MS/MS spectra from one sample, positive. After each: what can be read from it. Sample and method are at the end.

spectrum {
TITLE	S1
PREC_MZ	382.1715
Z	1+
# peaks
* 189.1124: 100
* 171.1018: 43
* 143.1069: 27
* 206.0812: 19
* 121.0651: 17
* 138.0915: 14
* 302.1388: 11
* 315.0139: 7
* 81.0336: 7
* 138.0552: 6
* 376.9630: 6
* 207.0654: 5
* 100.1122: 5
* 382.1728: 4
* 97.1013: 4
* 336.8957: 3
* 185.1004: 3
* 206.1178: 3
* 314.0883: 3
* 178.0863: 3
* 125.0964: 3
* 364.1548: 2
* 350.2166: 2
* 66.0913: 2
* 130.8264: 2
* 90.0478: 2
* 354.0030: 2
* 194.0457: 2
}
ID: Ion C15H28NO10+, likely [M+NH4]+ of C15H24O10; structure open. Collision energy 20.
Assigned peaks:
- 382.1728 = C15H28NO10+ (precursor)
- 207.0654 = C11H11O4+
- 206.0812 = C11H12NO3+
- 189.1124 = C9H17O4+
- 171.1018 = C9H15O3+
- 143.1069 = C8H15O2+
- 121.0651 = C8H9O+
- 81.0336 = C5H5O+

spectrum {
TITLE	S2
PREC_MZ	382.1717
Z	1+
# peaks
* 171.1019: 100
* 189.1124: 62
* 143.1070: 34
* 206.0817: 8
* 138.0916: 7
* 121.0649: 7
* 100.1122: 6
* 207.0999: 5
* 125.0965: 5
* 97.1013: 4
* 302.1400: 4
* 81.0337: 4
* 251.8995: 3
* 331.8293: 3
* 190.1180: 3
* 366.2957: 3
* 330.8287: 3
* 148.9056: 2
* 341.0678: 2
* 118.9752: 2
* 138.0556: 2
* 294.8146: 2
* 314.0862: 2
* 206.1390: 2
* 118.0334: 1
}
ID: Ion C15H28NO10+, likely [M+NH4]+ of C15H24O10; structure open. Collision energy 20.
Assigned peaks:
- 206.0817 = C11H12NO3+
- 189.1124 = C9H17O4+
- 171.1019 = C9H15O3+
- 143.1070 = C8H15O2+
- 125.0965 = C8H13O+
- 121.0649 = C8H9O+
- 97.1013 = C7H13+

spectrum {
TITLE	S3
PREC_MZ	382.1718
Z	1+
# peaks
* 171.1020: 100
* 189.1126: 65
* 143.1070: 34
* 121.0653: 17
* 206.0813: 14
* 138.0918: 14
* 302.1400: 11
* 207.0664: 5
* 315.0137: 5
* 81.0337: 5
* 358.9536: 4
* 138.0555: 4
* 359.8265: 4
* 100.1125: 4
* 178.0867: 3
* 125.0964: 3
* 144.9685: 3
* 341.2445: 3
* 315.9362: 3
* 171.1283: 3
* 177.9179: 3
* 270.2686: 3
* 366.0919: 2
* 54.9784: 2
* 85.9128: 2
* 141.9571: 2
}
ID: Ion C15H28NO10+, likely [M+NH4]+ of C15H24O10; structure open. Collision energy 20.
Assigned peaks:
- 207.0664 = C11H11O4+
- 206.0813 = C11H12NO3+
- 189.1126 = C9H17O4+
- 171.1020 = C9H15O3+
- 143.1070 = C8H15O2+
- 121.0653 = C8H9O+
- 81.0337 = C5H5O+

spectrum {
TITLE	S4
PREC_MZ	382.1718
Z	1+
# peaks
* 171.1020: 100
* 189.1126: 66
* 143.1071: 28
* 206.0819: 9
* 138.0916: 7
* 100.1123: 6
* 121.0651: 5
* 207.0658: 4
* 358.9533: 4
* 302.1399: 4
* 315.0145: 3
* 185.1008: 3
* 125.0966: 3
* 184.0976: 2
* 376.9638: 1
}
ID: Ion C15H28NO10+, likely [M+NH4]+ of C15H24O10; structure open. Collision energy 20.
Assigned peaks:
- 207.0658 = C11H11O4+
- 206.0819 = C11H12NO3+
- 189.1126 = C9H17O4+
- 171.1020 = C9H15O3+
- 143.1071 = C8H15O2+
- 121.0651 = C8H9O+

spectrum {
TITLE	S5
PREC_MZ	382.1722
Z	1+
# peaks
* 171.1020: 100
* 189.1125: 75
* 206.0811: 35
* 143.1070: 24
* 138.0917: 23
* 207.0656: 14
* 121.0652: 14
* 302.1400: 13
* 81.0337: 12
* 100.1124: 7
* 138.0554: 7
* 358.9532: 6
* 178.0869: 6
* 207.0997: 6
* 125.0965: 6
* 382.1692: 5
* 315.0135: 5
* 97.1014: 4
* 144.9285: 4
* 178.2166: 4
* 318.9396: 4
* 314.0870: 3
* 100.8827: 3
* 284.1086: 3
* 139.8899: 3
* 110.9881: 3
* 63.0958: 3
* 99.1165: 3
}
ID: Ion formula C15H28NO10+; adduct and structure open. Collision energy 20.
Assigned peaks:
- 382.1692 = C15H28NO10+ (precursor)
- 207.0656 = C11H11O4+
- 206.0811 = C11H12NO3+
- 189.1125 = C9H17O4+
- 178.0869 = C10H12NO2+
- 171.1020 = C9H15O3+
- 143.1070 = C8H15O2+
- 125.0965 = C8H13O+
- 121.0652 = C8H9O+
- 81.0337 = C5H5O+

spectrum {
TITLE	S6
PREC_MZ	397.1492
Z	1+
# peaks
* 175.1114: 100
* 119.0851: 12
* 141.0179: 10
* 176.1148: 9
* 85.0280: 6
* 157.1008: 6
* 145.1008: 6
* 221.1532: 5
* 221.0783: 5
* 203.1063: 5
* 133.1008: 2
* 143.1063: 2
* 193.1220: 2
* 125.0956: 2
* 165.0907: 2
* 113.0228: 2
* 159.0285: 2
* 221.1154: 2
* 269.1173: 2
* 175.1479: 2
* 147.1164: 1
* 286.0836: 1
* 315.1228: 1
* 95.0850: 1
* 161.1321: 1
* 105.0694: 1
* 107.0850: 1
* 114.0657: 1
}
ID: Ion formula C19H25O9+; adduct and structure open. Collision energy 25.
Assigned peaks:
- 221.1532 = C14H21O2+
- 203.1063 = C13H15O2+
- 175.1114 = C12H15O+
- 157.1008 = C12H13+
- 145.1008 = C11H13+
- 141.0179 = C6H5O4+
- 119.0851 = C9H11+
- 85.0280 = C4H5O2+

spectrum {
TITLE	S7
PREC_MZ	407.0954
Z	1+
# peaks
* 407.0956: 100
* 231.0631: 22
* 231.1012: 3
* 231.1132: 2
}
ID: Ion C17H20NaO10+, likely [M+Na]+ of C17H20O10; structure open. Collision energy 10.
Assigned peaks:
- 407.0956 = C17H20NaO10+ (precursor)
- 231.1012 = C14H15O3+
- 231.0631 = C11H12NaO4+

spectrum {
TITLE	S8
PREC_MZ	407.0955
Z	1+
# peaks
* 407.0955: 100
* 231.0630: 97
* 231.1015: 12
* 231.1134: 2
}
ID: Ion C17H20NaO10+, likely [M+Na]+ of C17H20O10; structure open. Collision energy 15.
Assigned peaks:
- 407.0955 = C17H20NaO10+ (precursor)
- 231.1015 = C14H15O3+
- 231.0630 = C11H12NaO4+

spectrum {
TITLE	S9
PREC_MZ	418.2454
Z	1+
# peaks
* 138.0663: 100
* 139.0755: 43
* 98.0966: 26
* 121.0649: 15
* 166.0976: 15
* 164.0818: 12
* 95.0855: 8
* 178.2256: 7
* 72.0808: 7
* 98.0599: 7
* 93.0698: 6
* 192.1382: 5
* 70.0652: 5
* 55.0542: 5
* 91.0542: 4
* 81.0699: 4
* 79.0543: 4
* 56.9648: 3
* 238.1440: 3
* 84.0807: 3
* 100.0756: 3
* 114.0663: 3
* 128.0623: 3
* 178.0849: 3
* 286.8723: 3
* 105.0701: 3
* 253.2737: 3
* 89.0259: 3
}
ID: Ion C21H32N5O4+, likely [M+H]+ of C21H31N5O4; structure open. Collision energy 60.
Assigned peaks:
- 192.1382 = C12H18NO+
- 166.0976 = C8H12N3O+
- 164.0818 = C8H10N3O+
- 139.0755 = C8H11O2+
- 138.0663 = C6H8N3O+
- 121.0649 = C8H9O+
- 98.0966 = C6H12N+
- 98.0599 = C5H8NO+
- 95.0855 = C7H11+
- 93.0698 = C7H9+
- 72.0808 = C4H10N+
- 70.0652 = C4H8N+
- 55.0542 = C4H7+
Candidates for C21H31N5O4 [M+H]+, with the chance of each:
- O=C1CC2(CCCC2)C(O)C(=O)N1CCCCN1CCN(c2ncc(O)cn2)CC1 39%
- O=C1CC2(CCCC2)C(C(=O)NCCCCN2CCN(c3ncc(O)cn3)CC2)O1 (in silico) 7%
- other 54%

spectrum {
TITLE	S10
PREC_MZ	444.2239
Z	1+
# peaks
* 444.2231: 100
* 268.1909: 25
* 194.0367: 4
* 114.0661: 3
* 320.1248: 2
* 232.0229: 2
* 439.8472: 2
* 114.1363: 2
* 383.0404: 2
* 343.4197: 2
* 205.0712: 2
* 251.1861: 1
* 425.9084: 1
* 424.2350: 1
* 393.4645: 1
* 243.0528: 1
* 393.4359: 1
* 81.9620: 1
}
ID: Ion formula C21H34NO9+; adduct and structure open. This ion alone may not settle the call. Collision energy 20.
Assigned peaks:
- 444.2231 = C21H34NO9+ (precursor)
- 268.1909 = C15H26NO3+
- 251.1861 = C12H27O5+
- 205.0712 = C8H13O6+

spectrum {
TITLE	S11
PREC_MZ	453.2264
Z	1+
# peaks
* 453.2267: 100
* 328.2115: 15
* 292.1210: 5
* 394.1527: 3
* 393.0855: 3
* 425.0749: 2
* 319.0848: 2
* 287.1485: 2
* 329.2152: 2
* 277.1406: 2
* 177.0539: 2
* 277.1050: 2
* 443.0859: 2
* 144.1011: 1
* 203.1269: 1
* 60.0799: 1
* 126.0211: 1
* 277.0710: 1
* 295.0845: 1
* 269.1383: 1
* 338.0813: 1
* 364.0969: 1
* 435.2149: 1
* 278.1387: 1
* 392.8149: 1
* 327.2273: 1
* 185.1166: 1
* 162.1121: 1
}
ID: Ion C19H37N2O8S+, likely [M+H]+ of C19H36N2O8S; structure open. Collision energy 20.
Assigned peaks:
- 453.2267 = C19H37N2O8S+ (precursor)
- 394.1527 = C16H28NO8S+
- 328.2115 = C17H30NO5+
- 295.0845 = C11H19O7S+
- 292.1210 = C12H22NO5S+
- 287.1485 = C14H23O6+
- 277.1406 = C11H21N2O6+
- 277.0710 = C6H17N2O8S+
- 269.1383 = C14H21O5+
- 60.0799 = C3H10N+
Candidates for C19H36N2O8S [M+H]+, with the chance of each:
- C[N+](C)(C)CC(CC(=O)[O-])OC(=O)CCCCCCCCC(=O)NCCS(=O)(=O)O (in silico) 9%
- CCCCCCCC(C(=O)NCCS(=O)(=O)O)C(=O)OC(CC(=O)[O-])C[N+](C)(C)C (in silico) 3%
- other 88%

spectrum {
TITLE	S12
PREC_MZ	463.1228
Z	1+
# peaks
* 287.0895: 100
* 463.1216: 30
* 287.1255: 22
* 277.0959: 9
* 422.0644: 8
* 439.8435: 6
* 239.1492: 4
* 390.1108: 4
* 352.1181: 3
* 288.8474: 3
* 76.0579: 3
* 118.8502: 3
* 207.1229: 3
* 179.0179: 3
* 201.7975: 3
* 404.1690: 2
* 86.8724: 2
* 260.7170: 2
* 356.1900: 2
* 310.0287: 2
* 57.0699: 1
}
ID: Ion formula C20H24NaO11+; adduct and structure open. Collision energy 20.
Assigned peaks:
- 463.1216 = C20H24NaO11+ (precursor)
- 287.1255 = C15H20NaO4+
- 287.0895 = C14H16NaO5+

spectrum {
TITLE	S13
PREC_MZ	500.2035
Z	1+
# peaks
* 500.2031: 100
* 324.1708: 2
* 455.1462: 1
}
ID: Ion formula C25H30N3O8+; adduct and structure open. Collision energy 15.
Assigned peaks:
- 500.2031 = C25H30N3O8+ (precursor)
- 455.1462 = C23H23N2O8+
- 324.1708 = C19H22N3O2+

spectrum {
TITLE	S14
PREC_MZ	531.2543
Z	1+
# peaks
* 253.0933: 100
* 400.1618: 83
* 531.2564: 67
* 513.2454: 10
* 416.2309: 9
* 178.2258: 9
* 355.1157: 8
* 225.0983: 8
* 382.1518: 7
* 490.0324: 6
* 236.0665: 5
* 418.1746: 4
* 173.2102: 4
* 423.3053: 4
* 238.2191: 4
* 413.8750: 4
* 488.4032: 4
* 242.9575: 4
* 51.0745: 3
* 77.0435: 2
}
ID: Ion C25H35N6O7+, likely [M+H]+ of C25H34N6O7; structure open. Likely class: Polypeptides. Collision energy 20.
Assigned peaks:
- 531.2564 = C25H35N6O7+ (precursor)
- 513.2454 = C25H33N6O6+
- 416.2309 = C21H30N5O4+
- 400.1618 = C19H22N5O5+
- 382.1518 = C19H20N5O4+
- 355.1157 = C16H15N6O4+
- 253.0933 = C10H13N4O4+
- 236.0665 = C10H10N3O4+
- 225.0983 = C9H13N4O3+
Candidates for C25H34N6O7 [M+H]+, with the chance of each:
- CC(C)CC(NC(=O)C(Cc1ccccc1)NC(=O)C(Cc1cnc[nH]1)NC(=O)C(N)CC(=O)O)C(=O)O (in silico) 10%
- CCC(C)C(NC(=O)C(Cc1ccccc1)NC(=O)C(Cc1cnc[nH]1)NC(=O)C(N)CC(=O)O)C(=O)O (in silico) 6%
- other 84%

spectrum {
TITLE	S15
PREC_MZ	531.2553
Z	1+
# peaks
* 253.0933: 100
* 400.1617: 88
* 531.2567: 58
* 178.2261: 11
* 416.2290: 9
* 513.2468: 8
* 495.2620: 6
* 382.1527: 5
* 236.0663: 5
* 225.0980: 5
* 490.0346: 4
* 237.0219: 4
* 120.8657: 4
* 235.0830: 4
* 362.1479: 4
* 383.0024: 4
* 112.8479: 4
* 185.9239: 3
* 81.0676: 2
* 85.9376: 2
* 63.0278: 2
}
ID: Ion C25H35N6O7+, likely [M+H]+ of C25H34N6O7; structure open. Collision energy 20.
Assigned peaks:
- 531.2567 = C25H35N6O7+ (precursor)
- 513.2468 = C25H33N6O6+
- 416.2290 = C21H30N5O4+
- 400.1617 = C19H22N5O5+
- 253.0933 = C10H13N4O4+
- 236.0663 = C10H10N3O4+
- 235.0830 = C10H11N4O3+
Candidates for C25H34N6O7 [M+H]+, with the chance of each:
- CC(C)CC(NC(=O)C(Cc1ccccc1)NC(=O)C(Cc1cnc[nH]1)NC(=O)C(N)CC(=O)O)C(=O)O (in silico) 10%
- CCC(C)C(NC(=O)C(Cc1ccccc1)NC(=O)C(Cc1cnc[nH]1)NC(=O)C(N)CC(=O)O)C(=O)O (in silico) 6%
- other 84%

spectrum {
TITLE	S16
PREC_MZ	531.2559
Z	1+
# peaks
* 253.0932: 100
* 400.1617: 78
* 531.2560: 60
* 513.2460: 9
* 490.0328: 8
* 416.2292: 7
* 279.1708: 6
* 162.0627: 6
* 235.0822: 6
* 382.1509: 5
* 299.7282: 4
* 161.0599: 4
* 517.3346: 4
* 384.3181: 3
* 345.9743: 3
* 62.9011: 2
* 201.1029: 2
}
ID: Ion C25H35N6O7+, likely [M+H]+ of C25H34N6O7; structure open. Likely class: Polypeptides. Collision energy 20.
Assigned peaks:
- 531.2560 = C25H35N6O7+ (precursor)
- 513.2460 = C25H33N6O6+
- 416.2292 = C21H30N5O4+
- 400.1617 = C19H22N5O5+
- 382.1509 = C19H20N5O4+
- 279.1708 = C15H23N2O3+
- 253.0932 = C10H13N4O4+
Candidates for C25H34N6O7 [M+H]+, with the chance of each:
- CC(C)CC(NC(=O)C(Cc1ccccc1)NC(=O)C(Cc1cnc[nH]1)NC(=O)C(N)CC(=O)O)C(=O)O (in silico) 10%
- CCC(C)C(NC(=O)C(Cc1ccccc1)NC(=O)C(Cc1cnc[nH]1)NC(=O)C(N)CC(=O)O)C(=O)O (in silico) 6%
- other 84%

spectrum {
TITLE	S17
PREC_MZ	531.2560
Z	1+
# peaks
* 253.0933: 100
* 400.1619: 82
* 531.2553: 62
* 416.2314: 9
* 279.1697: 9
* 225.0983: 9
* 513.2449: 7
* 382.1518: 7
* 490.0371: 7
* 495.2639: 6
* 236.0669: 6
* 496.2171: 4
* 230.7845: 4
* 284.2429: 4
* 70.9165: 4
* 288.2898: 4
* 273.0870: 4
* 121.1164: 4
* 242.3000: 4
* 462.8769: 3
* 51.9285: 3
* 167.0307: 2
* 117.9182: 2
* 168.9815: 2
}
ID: Ion C25H35N6O7+, likely [M+H]+ of C25H34N6O7; structure open. Collision energy 20.
Assigned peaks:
- 531.2553 = C25H35N6O7+ (precursor)
- 400.1619 = C19H22N5O5+
- 382.1518 = C19H20N5O4+
- 253.0933 = C10H13N4O4+
- 236.0669 = C10H10N3O4+
- 225.0983 = C9H13N4O3+
Candidates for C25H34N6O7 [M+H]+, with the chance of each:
- CC(C)CC(NC(=O)C(Cc1ccccc1)NC(=O)C(Cc1cnc[nH]1)NC(=O)C(N)CC(=O)O)C(=O)O (in silico) 10%
- CCC(C)C(NC(=O)C(Cc1ccccc1)NC(=O)C(Cc1cnc[nH]1)NC(=O)C(N)CC(=O)O)C(=O)O (in silico) 6%
- other 84%

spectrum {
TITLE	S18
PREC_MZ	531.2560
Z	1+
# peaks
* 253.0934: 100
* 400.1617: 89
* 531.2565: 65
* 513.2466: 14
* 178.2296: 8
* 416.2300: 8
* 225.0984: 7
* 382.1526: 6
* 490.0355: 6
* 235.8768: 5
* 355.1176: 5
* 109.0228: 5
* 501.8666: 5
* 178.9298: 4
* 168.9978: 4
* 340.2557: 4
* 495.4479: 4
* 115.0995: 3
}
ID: Ion C25H35N6O7+, likely [M+H]+ of C25H34N6O7; structure open. Collision energy 20.
Assigned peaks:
- 531.2565 = C25H35N6O7+ (precursor)
- 513.2466 = C25H33N6O6+
- 416.2300 = C21H30N5O4+
- 400.1617 = C19H22N5O5+
- 355.1176 = C20H19O6+
- 253.0934 = C10H13N4O4+
- 225.0984 = C9H13N4O3+
Candidates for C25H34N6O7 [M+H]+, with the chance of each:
- CC(C)CC(NC(=O)C(Cc1ccccc1)NC(=O)C(Cc1cnc[nH]1)NC(=O)C(N)CC(=O)O)C(=O)O (in silico) 10%
- CCC(C)C(NC(=O)C(Cc1ccccc1)NC(=O)C(Cc1cnc[nH]1)NC(=O)C(N)CC(=O)O)C(=O)O (in silico) 6%
- other 84%

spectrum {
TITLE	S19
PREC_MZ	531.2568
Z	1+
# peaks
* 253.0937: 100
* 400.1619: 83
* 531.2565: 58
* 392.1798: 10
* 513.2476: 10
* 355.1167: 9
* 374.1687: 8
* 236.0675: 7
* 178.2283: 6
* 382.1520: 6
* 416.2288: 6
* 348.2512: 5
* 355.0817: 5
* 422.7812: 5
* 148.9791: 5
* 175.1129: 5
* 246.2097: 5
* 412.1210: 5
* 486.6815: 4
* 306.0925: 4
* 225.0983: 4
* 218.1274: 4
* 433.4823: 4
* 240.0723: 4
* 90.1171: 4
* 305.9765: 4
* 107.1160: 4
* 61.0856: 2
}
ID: Ion C25H35N6O7+, likely [M+H]+ of C25H34N6O7; structure open. Collision energy 20.
Assigned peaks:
- 531.2565 = C25H35N6O7+ (precursor)
- 513.2476 = C25H33N6O6+
- 416.2288 = C21H30N5O4+
- 400.1619 = C19H22N5O5+
- 382.1520 = C19H20N5O4+
- 374.1687 = C14H24N5O7+
- 355.0817 = C19H15O7+
- 253.0937 = C10H13N4O4+
- 236.0675 = C10H10N3O4+
- 225.0983 = C9H13N4O3+
- 175.1129 = C12H15O+
Candidates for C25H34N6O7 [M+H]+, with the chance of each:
- CC(C)CC(NC(=O)C(Cc1ccccc1)NC(=O)C(Cc1cnc[nH]1)NC(=O)C(N)CC(=O)O)C(=O)O (in silico) 10%
- CCC(C)C(NC(=O)C(Cc1ccccc1)NC(=O)C(Cc1cnc[nH]1)NC(=O)C(N)CC(=O)O)C(=O)O (in silico) 6%
- other 84%

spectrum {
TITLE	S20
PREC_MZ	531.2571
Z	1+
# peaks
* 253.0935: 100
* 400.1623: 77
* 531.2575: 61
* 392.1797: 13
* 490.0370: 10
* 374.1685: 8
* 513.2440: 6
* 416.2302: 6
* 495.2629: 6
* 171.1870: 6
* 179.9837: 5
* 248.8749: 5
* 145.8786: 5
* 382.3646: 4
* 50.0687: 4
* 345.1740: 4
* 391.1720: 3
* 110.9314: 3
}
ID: Ion C25H35N6O7+, likely [M+H]+ of C25H34N6O7; structure open. Likely class: Polypeptides. Collision energy 20.
Assigned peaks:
- 531.2575 = C25H35N6O7+ (precursor)
- 416.2302 = C21H30N5O4+
- 400.1623 = C19H22N5O5+
- 374.1685 = C14H24N5O7+
- 253.0935 = C10H13N4O4+
Candidates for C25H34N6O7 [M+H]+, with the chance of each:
- CC(C)CC(NC(=O)C(Cc1ccccc1)NC(=O)C(Cc1cnc[nH]1)NC(=O)C(N)CC(=O)O)C(=O)O (in silico) 10%
- CCC(C)C(NC(=O)C(Cc1ccccc1)NC(=O)C(Cc1cnc[nH]1)NC(=O)C(N)CC(=O)O)C(=O)O (in silico) 6%
- other 84%

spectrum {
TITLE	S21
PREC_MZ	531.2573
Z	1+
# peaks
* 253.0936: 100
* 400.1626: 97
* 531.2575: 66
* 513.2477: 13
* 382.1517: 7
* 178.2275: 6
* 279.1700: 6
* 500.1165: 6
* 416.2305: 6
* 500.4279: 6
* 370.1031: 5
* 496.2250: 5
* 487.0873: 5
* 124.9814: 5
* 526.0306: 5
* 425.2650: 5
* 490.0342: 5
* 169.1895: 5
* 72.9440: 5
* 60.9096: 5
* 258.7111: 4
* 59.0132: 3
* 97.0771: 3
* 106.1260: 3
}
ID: Ion C25H35N6O7+, likely [M+H]+ of C25H34N6O7; structure open. Likely class: Polypeptides. Collision energy 20.
Assigned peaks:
- 531.2575 = C25H35N6O7+ (precursor)
- 513.2477 = C25H33N6O6+
- 416.2305 = C21H30N5O4+
- 400.1626 = C19H22N5O5+
- 382.1517 = C19H20N5O4+
- 370.1031 = C18H16N3O6+
- 279.1700 = C15H23N2O3+
- 253.0936 = C10H13N4O4+
Candidates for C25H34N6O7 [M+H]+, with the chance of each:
- CC(C)CC(NC(=O)C(Cc1ccccc1)NC(=O)C(Cc1cnc[nH]1)NC(=O)C(N)CC(=O)O)C(=O)O (in silico) 10%
- CCC(C)C(NC(=O)C(Cc1ccccc1)NC(=O)C(Cc1cnc[nH]1)NC(=O)C(N)CC(=O)O)C(=O)O (in silico) 6%
- other 84%

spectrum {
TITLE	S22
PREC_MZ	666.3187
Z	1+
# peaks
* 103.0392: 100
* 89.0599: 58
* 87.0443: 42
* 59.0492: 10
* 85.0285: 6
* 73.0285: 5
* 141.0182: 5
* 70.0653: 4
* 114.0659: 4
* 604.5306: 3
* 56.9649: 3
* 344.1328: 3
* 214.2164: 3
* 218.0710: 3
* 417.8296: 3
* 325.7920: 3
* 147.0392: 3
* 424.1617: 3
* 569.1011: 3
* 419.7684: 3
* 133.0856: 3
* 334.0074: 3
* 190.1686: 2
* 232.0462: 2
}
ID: Ion C26H52NO18+, likely [M+NH4]+ of C26H48O18; structure open. Collision energy 60.
Assigned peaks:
- 141.0182 = C6H5O4+
- 103.0392 = C4H7O3+
- 89.0599 = C4H9O2+
- 87.0443 = C4H7O2+
- 85.0285 = C4H5O2+
- 73.0285 = C3H5O2+
- 59.0492 = C3H7O+
Candidates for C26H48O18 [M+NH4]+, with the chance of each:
- O=C(COCCOCCOCCOCCOCCOCCOCCOCCOCCO)OC1OC(C(=O)O)C(O)C(O)C1O (in silico) 9%
- O=C(O)COCCOCCOCCOCCOCCOCCOCCOCCOCCOC1OC(C(=O)O)C(O)C(O)C1O (in silico) 4%
- other 87%

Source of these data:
Species named by the depositors: Homo sapiens
Dataset: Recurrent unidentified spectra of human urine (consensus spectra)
